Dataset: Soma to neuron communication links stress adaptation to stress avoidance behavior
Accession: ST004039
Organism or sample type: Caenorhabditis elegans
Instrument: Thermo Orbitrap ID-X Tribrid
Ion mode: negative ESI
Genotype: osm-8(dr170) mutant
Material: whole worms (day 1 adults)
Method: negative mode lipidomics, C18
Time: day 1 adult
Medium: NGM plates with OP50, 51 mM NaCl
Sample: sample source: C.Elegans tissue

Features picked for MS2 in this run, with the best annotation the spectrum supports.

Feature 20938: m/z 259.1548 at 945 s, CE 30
(57.034) 22 (C3H5O-)
(59.014) 59 (C2H3O2-)
(87.009) 100 (C3H3O3-)
(99.045) 34 (C5H7O2-)
(111.083) 15
(143.071) 23 (C7H11O3-)
(166.960) 17
(197.050) 17
(259.156) 40 (C13H23O5- precursor)
ID: Composition C13H23O5-; not identified further.

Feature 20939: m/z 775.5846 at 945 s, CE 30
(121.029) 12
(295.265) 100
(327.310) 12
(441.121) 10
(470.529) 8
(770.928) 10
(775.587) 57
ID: Not annotated.

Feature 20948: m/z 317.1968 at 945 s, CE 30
(57.035) 39 (C3H5O-)
(59.014) 100 (C2H3O2-)
(87.009) 41 (C3H3O3-)
(99.045) 57 (C5H7O2-)
(317.200) 23 (C16H29O6- precursor)
ID: Composition C16H29O6-; not identified further.

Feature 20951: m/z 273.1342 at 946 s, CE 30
(57.035) 26 (C3H5O-)
(59.014) 100 (C2H3O2-)
(87.009) 28 (C3H3O3-)
(213.078) 55 (C10H13O5-)
(273.135) 86 (C13H21O6- precursor)
ID: Composition C13H21O6-; not identified further.

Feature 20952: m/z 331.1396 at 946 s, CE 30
(59.014) 100 (C2H3O2-)
(73.029) 8 (C3H5O2-)
(87.009) 14 (C3H3O3-)
(139.064) 10
(142.819) 10
(271.120) 14 (C13H19O6-)
ID: Composition C15H23O8-; not identified further.

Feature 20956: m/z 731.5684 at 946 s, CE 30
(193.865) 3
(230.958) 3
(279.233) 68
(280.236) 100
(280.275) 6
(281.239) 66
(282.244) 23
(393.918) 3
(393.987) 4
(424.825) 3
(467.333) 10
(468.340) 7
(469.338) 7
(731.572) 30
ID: Unassigned.

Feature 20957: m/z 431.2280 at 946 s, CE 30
(57.035) 18 (C3H5O-)
(59.014) 100 (C2H3O2-)
(87.009) 36 (C3H3O3-)
(143.070) 17 (C7H11O3-)
(146.969) 18
ID: Composition C21H35O9-; not identified further.

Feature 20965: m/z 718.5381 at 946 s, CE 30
(140.012) 6 (C2H7NO4P-)
(227.202) 6 (C14H27O2-)
(255.233) 100 (C16H31O2-)
(255.265) 7
(256.238) 4
(269.250) 14
(283.264) 73 (C18H35O2-)
(283.300) 5 (C19H39O-)
(311.293) 5
(361.136) 8
(493.767) 5
(681.622) 5
(718.544) 17 (C39H77NO8P- precursor)
ID: phosphatidylethanolamine; PE 16:0_18:0; C39H78NO8P; [M-H]-.

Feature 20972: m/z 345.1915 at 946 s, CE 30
(59.014) 100 (C2H3O2-)
(80.960) 21
(87.009) 50 (C3H3O3-)
(97.067) 20
(113.061) 30 (C6H9O2-)
ID: Composition C17H29O7-; not identified further.

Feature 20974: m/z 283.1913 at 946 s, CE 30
(57.034) 100 (C3H5O-)
(59.014) 94 (C2H3O2-)
ID: Composition C16H27O4-; not identified further.

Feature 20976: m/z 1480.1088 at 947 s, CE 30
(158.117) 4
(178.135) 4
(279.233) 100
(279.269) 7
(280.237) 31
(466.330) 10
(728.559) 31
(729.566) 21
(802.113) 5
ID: Unassigned.

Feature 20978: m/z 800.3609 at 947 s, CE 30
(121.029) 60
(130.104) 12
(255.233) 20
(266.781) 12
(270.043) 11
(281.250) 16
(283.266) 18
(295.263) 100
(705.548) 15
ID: Unassigned.

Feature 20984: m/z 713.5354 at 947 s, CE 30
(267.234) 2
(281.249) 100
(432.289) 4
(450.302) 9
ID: Unassigned.

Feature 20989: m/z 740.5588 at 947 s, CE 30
(140.012) 2
(277.219) 3
(281.249) 100 (C18H33O2-)
(282.252) 6
(295.265) 5 (C19H35O2-)
(458.302) 5
(476.313) 7 (C24H47NO6P-)
(740.560) 10 (C42H79NO7P- precursor)
ID: Tentative composition C42H79NO7P-.

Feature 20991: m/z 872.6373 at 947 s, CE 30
(108.848) 8
(227.060) 7
(279.232) 70 (C18H31O2-)
(281.250) 12
(295.265) 100 (C19H35O2-)
(296.268) 11
(311.296) 33 (C20H39O2-)
(396.380) 8
(405.276) 9 (C21H42O5P-)
(798.599) 29
ID: PC 19:1_19:1, C46H88NO8P, [M+CH3COO]-; phosphatidylcholine by its class-specific fragments.

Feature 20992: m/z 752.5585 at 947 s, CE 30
(305.202) 2
(305.249) 100 (C20H33O2-)
(306.252) 4
(446.306) 4
(464.315) 8 (C23H47NO6P-)
(752.560) 8 (C43H79NO7P- precursor)
ID: Composition C43H79NO7P-; not identified further. Likely class: Glycerophospholipids.

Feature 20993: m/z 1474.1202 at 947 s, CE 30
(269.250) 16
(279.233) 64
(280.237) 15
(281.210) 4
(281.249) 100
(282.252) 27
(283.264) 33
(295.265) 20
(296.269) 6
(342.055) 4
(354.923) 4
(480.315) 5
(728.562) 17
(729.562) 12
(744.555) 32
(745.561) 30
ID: Unassigned.

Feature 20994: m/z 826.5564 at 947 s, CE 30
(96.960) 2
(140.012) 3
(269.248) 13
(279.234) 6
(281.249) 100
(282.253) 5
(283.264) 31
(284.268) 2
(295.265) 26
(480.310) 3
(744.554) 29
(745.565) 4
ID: Unknown.

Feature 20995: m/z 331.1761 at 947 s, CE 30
(59.014) 100 (C2H3O2-)
(87.009) 12 (C3H3O3-)
(121.848) 7
(159.935) 7
(164.164) 7
(271.120) 13
(331.179) 15 (C16H27O7- precursor)
ID: Composition C16H27O7-; not identified further.

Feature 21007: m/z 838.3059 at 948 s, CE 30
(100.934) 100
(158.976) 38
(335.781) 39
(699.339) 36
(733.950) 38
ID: No confident match or formula.

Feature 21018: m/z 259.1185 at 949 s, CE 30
(59.014) 66 (C2H3O2-)
(87.009) 100 (C3H3O3-)
(99.045) 27 (C5H7O2-)
(111.082) 14 (C7H11O-)
(235.127) 14
(259.119) 94 (C12H19O6- precursor)
ID: Composition C12H19O6-; not identified further.

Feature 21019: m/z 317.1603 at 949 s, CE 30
(59.014) 100 (C2H3O2-)
(87.009) 21 (C3H3O3-)
(99.045) 62 (C5H7O2-)
(113.061) 22 (C6H9O2-)
(264.724) 16
(317.160) 34 (C15H25O7- precursor)
ID: Composition C15H25O7-; not identified further.

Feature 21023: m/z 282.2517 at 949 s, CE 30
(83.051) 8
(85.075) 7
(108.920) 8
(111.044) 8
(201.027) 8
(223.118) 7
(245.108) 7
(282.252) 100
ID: Unknown.

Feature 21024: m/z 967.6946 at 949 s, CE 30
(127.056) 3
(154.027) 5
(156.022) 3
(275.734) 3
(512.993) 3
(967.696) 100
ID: Not annotated.

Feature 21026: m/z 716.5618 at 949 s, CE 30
(121.030) 4
(140.012) 2
(267.234) 3
(269.247) 9
(281.248) 100 (C18H33O2-)
(282.252) 44
(283.255) 17
(434.299) 3
(451.304) 3
(452.311) 9
(594.545) 2
(716.558) 19 (C40H79NO7P- precursor)
ID: Likely formula C40H80NO7P ([M-H]-, ion C40H79NO7P-). Likely class: Glycerophospholipids.
